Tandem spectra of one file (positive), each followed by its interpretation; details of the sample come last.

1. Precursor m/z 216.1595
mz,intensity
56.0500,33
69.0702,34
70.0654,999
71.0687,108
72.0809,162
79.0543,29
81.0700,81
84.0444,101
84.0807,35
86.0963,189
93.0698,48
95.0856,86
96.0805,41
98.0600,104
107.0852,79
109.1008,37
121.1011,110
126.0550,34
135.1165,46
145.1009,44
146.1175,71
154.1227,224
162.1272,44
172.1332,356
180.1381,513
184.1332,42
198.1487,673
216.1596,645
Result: Ion C11H22NO3+, likely [M+H]+ of C11H21NO3; structure open. Observed at 127 s.
Peaks: 70.0654: C4H8N+ | 72.0809: C4H10N+ | 81.0700: C6H9+ | 84.0444: C4H6NO+ | 86.0963: C5H12N+ | 93.0698: C7H9+ | 95.0856: C7H11+ | 96.0805: C6H10N+ | 98.0600: C5H8NO+ | 107.0852: C8H11+ | 121.1011: C9H13+ (loss of C2H9NO3) | 135.1165: C10H15+ (loss of CH7NO3) | 145.1009: C11H13+ (loss of H9NO3) | 146.1175: C7H16NO2+ (loss of C4H6O) | 154.1227: C9H16NO+ (loss of C2H6O2) | 162.1272: C11H16N+ (loss of 3 H2O) | 172.1332: C9H18NO2+ (loss of C2H4O) | 180.1381: C11H18NO+ (loss of 2 H2O) | 184.1332: C10H18NO2+ (loss of CH4O) | 198.1487: C11H20NO2+ (loss of H2O) | 216.1596: precursor

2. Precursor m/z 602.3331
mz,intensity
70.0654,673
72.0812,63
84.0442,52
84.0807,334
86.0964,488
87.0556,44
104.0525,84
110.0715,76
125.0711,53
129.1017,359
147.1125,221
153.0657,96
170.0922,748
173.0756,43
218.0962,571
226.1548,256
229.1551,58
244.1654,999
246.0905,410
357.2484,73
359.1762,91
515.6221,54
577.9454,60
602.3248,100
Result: Ion C26H48N7O7S+, likely [M+H]+ of C26H47N7O7S; structure open. Observed at 125 s.
Peaks: 70.0654: C4H8N+ | 72.0812: C4H10N+ | 84.0442: C4H6NO+ | 84.0807: C5H10N+ | 86.0964: C5H12N+ | 87.0556: C3H7N2O+ | 104.0525: C4H10NS+ | 110.0715: C5H8N3+ | 125.0711: C6H9N2O+ | 129.1017: C6H13N2O+ | 147.1125: C6H15N2O2+ | 153.0657: C7H9N2O2+ | 170.0922: C7H12N3O2+ | 226.1548: C11H20N3O2+ | 229.1551: C11H21N2O3+ | 244.1654: C11H22N3O3+

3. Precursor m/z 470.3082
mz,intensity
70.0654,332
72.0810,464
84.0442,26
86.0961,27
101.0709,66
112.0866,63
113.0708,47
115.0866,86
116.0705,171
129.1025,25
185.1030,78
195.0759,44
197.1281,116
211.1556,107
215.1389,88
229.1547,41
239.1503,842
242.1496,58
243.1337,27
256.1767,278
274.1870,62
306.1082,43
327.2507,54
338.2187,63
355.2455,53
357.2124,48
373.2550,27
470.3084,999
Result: Ion C21H40N7O5+, likely [M+H]+ of C21H39N7O5; structure open. Observed at 125 s.
Peaks: 70.0654: C4H8N+ | 72.0810: C4H10N+ | 101.0709: C4H9N2O+ | 112.0866: C5H10N3+ | 113.0708: C5H9N2O+ | 115.0866: C5H11N2O+ | 116.0705: C5H10NO2+ | 185.1030: C7H13N4O2+ | 195.0759: C9H11N2O3+ | 197.1281: C10H17N2O2+ | 211.1556: C10H19N4O+ | 215.1389: C10H19N2O3+ | 229.1547: C11H21N2O3+ | 239.1503: C11H19N4O2+ | 242.1496: C11H20N3O3+ | 256.1767: C11H22N5O2+ | 274.1870: C11H24N5O3+ | 327.2507: C15H31N6O2+ | 338.2187: C16H28N5O3+ | 355.2455: C16H31N6O3+ | 357.2124: C16H29N4O5+ | 470.3084: precursor
Candidates for C21H39N7O5 [M+H]+, with the chance of each: CC(C)C(N)C(=O)NC(CCCNC(=N)N)C(=O)NC(C(=O)N1CCCC1C(=O)O)C(C)C (in silico), p=0.15 | not listed, p=0.85

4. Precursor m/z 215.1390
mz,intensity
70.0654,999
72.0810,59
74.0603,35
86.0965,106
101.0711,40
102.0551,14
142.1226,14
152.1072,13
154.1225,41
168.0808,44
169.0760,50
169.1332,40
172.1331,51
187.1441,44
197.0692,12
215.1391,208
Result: Composition C10H19N2O3+; not identified further. Class: Carboxylic acids and derivatives. Observed at 122 s.
Peaks: 70.0654: C4H8N+ | 72.0810: C4H10N+ | 86.0965: C5H12N+ | 154.1225: C9H16NO+ (loss of CH3NO2) | 172.1331: C9H18NO2+ (loss of HNCO) | 187.1441: C9H19N2O2+ (loss of CO) | 215.1391: precursor

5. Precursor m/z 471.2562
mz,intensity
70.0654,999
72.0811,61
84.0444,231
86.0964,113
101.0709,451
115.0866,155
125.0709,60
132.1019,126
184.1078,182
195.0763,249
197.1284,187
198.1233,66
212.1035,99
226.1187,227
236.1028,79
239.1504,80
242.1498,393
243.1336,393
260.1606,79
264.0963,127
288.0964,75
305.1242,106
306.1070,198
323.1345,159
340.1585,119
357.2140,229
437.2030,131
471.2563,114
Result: Ion C20H35N6O7+, likely [M+H]+ of C20H34N6O7; structure open. Observed at 121 s.
Peaks: 70.0654: C4H8N+ | 72.0811: C4H10N+ | 84.0444: C4H6NO+ | 86.0964: C5H12N+ | 101.0709: C4H9N2O+ | 115.0866: C5H11N2O+ | 125.0709: C6H9N2O+ | 132.1019: C6H14NO2+ | 184.1078: C8H14N3O2+ | 195.0763: C9H11N2O3+ | 197.1284: C10H17N2O2+ | 198.1233: C9H16N3O2+ | 212.1035: C9H14N3O3+ | 226.1187: C10H16N3O3+ | 236.1028: C11H14N3O3+ | 239.1504: C11H19N4O2+ | 242.1498: C11H20N3O3+ | 243.1336: C11H19N2O4+ | 260.1606: C11H22N3O4+ | 264.0963: C10H12N6O3+• | 323.1345: C14H19N4O5+ | 357.2140: C16H29N4O5+ | 471.2563: precursor
Candidates for C20H34N6O7 [M+H]+, with the chance of each: CC(C)CC(NC(=O)C(CCC(N)=O)NC(=O)C1CCCN1C(=O)C(N)CC(N)=O)C(=O)O (in silico), p=0.09 | CCC(C)C(NC(=O)C(CCC(N)=O)NC(=O)C1CCCN1C(=O)C(N)CC(N)=O)C(=O)O (in silico), p=0.04 | not listed, p=0.87

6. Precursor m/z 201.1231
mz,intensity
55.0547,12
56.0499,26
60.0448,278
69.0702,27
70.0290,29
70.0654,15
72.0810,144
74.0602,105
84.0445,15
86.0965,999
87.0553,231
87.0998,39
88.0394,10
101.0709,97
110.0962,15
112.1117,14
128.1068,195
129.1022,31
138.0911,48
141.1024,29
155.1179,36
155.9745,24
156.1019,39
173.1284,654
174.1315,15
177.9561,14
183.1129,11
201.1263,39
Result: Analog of Ser-Ile (CCC(C)C(NC(=O)C(N)CO)C(=O)O); mass difference -18.0106, -H2O. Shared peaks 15, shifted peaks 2. That gives C9H17N2O3+. Treat the relationship as a lead only. Observed at 126 s.
Peaks: 55.0547: C4H7+ | 56.0499: C3H6N+ | 60.0448: C2H6NO+ | 69.0702: C5H9+ | 70.0290: C3H4NO+ | 70.0654: C4H8N+ | 72.0810: C4H10N+ | 74.0602: C3H8NO+ | 84.0445: C4H6NO+ | 86.0965: C5H12N+ | 87.0553: C3H7N2O+ | 88.0394: C3H6NO2+ | 110.0962: C7H12N+ (loss of C2H5NO3) | 128.1068: C7H14NO+ (loss of C2H3NO2) | 155.1179: C8H15N2O+ (loss of CH2O2) | 173.1284: C8H17N2O2+ (loss of CO) | 183.1129: C9H15N2O2+ (loss of H2O)

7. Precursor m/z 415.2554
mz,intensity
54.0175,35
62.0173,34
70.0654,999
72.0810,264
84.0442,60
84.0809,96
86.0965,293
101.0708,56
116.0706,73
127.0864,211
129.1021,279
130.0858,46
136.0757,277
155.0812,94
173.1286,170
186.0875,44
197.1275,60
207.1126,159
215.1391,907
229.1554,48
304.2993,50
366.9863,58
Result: Ion C19H35N4O6+, likely [M+H]+ of C19H34N4O6; structure open. Observed at 124 s.
Peaks: 70.0654: C4H8N+ | 72.0810: C4H10N+ | 84.0442: C4H6NO+ | 84.0809: C5H10N+ | 86.0965: C5H12N+ | 101.0708: C4H9N2O+ | 116.0706: C5H10NO2+ | 127.0864: C6H11N2O+ | 129.1021: C6H13N2O+ | 130.0858: C6H12NO2+ | 136.0757: C8H10NO+ | 155.0812: C7H11N2O2+ | 173.1286: C8H17N2O2+ | 186.0875: C7H12N3O3+ | 197.1275: C10H17N2O2+ | 207.1126: C11H15N2O2+ | 215.1391: C10H19N2O3+ | 229.1554: C11H21N2O3+
Candidates for C19H34N4O6 [M+H]+, with the chance of each: CCC(C)C(NC(=O)C(N)CO)C(=O)N1CCCC1C(=O)NC(C(=O)O)C(C)C (in silico), p=0.08 | CC(C)CC(NC(=O)C(N)CO)C(=O)N1CCCC1C(=O)NC(C(=O)O)C(C)C (in silico), p=0.04 | not listed, p=0.88

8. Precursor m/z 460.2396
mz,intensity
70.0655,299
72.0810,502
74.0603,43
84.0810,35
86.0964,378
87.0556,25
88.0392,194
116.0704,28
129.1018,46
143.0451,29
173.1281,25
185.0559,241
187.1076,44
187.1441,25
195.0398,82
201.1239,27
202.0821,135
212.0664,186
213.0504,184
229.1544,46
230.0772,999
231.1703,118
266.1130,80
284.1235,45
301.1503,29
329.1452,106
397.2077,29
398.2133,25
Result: Ion C19H34N5O8+, likely [M+H]+ of C19H33N5O8; structure open. Observed at 129 s.
Peaks: 70.0655: C4H8N+ | 72.0810: C4H10N+ | 74.0603: C3H8NO+ | 86.0964: C5H12N+ | 88.0392: C3H6NO2+ | 129.1018: C6H13N2O+ | 185.0559: C7H9N2O4+ | 187.1076: C8H15N2O3+ | 195.0398: C8H7N2O4+ | 202.0821: C7H12N3O4+ | 212.0664: C8H10N3O4+ | 213.0504: C8H9N2O5+ | 229.1544: C11H21N2O3+ | 230.0772: C8H12N3O5+ | 231.1703: C11H23N2O3+ | 266.1130: C12H16N3O4+ | 284.1235: C12H18N3O5+ | 329.1452: C13H21N4O6+

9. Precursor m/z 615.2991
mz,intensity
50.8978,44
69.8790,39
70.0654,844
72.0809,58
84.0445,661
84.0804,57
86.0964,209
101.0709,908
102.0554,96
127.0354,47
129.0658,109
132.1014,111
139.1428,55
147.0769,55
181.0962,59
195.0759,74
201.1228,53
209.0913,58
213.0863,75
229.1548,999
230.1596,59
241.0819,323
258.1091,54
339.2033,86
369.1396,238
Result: Ion C26H43N6O11+, likely [M+H]+ of C26H42N6O11; structure open. Observed at 124 s.
Peaks: 70.0654: C4H8N+ | 72.0809: C4H10N+ | 84.0445: C4H6NO+ | 84.0804: C5H10N+ | 86.0964: C5H12N+ | 101.0709: C4H9N2O+ | 102.0554: C4H8NO2+ | 129.0658: C5H9N2O2+ | 132.1014: C6H14NO2+ | 147.0769: C5H11N2O3+ | 181.0962: C9H13N2O2+ | 195.0759: C9H11N2O3+ | 201.1228: C9H17N2O3+ | 209.0913: C10H13N2O3+ | 213.0863: C9H13N2O4+ | 229.1548: C11H21N2O3+ | 241.0819: C10H13N2O5+ | 258.1091: C10H16N3O5+ | 339.2033: C16H27N4O4+

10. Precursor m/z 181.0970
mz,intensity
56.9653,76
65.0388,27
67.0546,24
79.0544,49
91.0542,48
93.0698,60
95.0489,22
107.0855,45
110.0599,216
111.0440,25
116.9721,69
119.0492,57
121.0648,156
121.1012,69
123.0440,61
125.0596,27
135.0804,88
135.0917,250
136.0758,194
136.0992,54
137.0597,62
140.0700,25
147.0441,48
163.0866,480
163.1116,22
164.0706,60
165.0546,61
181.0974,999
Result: Composition C9H13N2O2+; not identified further. Observed at 129 s.
Peaks: 65.0388: C5H5+ | 67.0546: C5H7+ | 79.0544: C6H7+ | 91.0542: C7H7+ (loss of C2H6N2O2) | 93.0698: C7H9+ (loss of C2H4N2O2) | 95.0489: C6H7O+ (loss of C3H6N2O) | 107.0855: C8H11+ (loss of CH2N2O2) | 110.0599: C6H8NO+ (loss of C3H5NO) | 111.0440: C6H7O2+ (loss of C3H6N2) | 119.0492: C8H7O+ (loss of CH6N2O) | 121.0648: C8H9O+ (loss of CH4N2O) | 123.0440: C7H7O2+ (loss of C2H6N2) | 125.0596: C7H9O2+ (loss of C2H4N2) | 135.0917: C8H11N2+ (loss of CH2O2) | 136.0758: C8H10NO+ (loss of CH3NO) | 136.0992: C8H12N2+• | 137.0597: C8H9O2+ (loss of CH4N2) | 140.0700: C7H10NO2+ (loss of C2H3N) | 163.0866: C9H11N2O+ (loss of H2O) | 164.0706: C9H10NO2+ (loss of NH3) | 181.0974: precursor

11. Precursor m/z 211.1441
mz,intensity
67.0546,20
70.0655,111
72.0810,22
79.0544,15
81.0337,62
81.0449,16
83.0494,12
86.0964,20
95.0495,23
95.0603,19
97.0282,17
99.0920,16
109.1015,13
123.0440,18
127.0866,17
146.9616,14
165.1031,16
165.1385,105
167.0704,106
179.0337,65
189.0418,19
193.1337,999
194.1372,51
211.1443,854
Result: Composition C11H19N2O2+; not identified further. Observed at 122 s.
Peaks: 70.0655: C4H8N+ | 81.0337: C5H5O+ | 165.1385: C10H17N2+ (loss of CH2O2) | 193.1337: C11H17N2O+ (loss of H2O) | 211.1443: precursor
Candidates for C11H18N2O2 [M+H]+, with the chance of each: 8-(1H-imidazol-5-yl)octanoic acid, O=C(O)CCCCCCCc1cnc[nH]1, p=0.23 | Cyclo(proline-leucine), CC(C)CC1NC(=O)C2CCCN2C1=O, p=0.07 | not listed, p=0.70

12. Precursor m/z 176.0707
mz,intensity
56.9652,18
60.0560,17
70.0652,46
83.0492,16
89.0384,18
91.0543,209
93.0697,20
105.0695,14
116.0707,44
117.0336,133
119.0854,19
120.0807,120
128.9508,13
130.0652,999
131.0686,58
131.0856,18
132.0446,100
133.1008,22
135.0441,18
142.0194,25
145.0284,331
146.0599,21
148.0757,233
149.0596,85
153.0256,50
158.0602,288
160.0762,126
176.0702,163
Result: Composition C10H10NO2+; not identified further. Observed at 124 s.
Peaks: 91.0543: C7H7+ (loss of C3H3NO2) | 117.0336: C8H5O+ (loss of C2H5NO) | 120.0807: C8H10N+ (loss of C2O2) | 130.0652: C9H8N+ (loss of CH2O2) | 132.0446: C8H6NO+ (loss of C2H4O) | 145.0284: C9H5O2+ (loss of CH5N) | 148.0757: C9H10NO+ (loss of CO) | 149.0596: C9H9O2+ (loss of HCN) | 158.0602: C10H8NO+ (loss of H2O) | 176.0702: precursor

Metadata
Organism or sample type: Homo sapiens
Acquired on: Q Exactive
Preparation in this study: Fecal samples resuspended in 5 or 50 percent ACN or MeOH; Q Exactive LC-MS/MS.
Material: feces
Extract: 50% methanol
Project: Fecal characterization test dataset
Keywords: feces
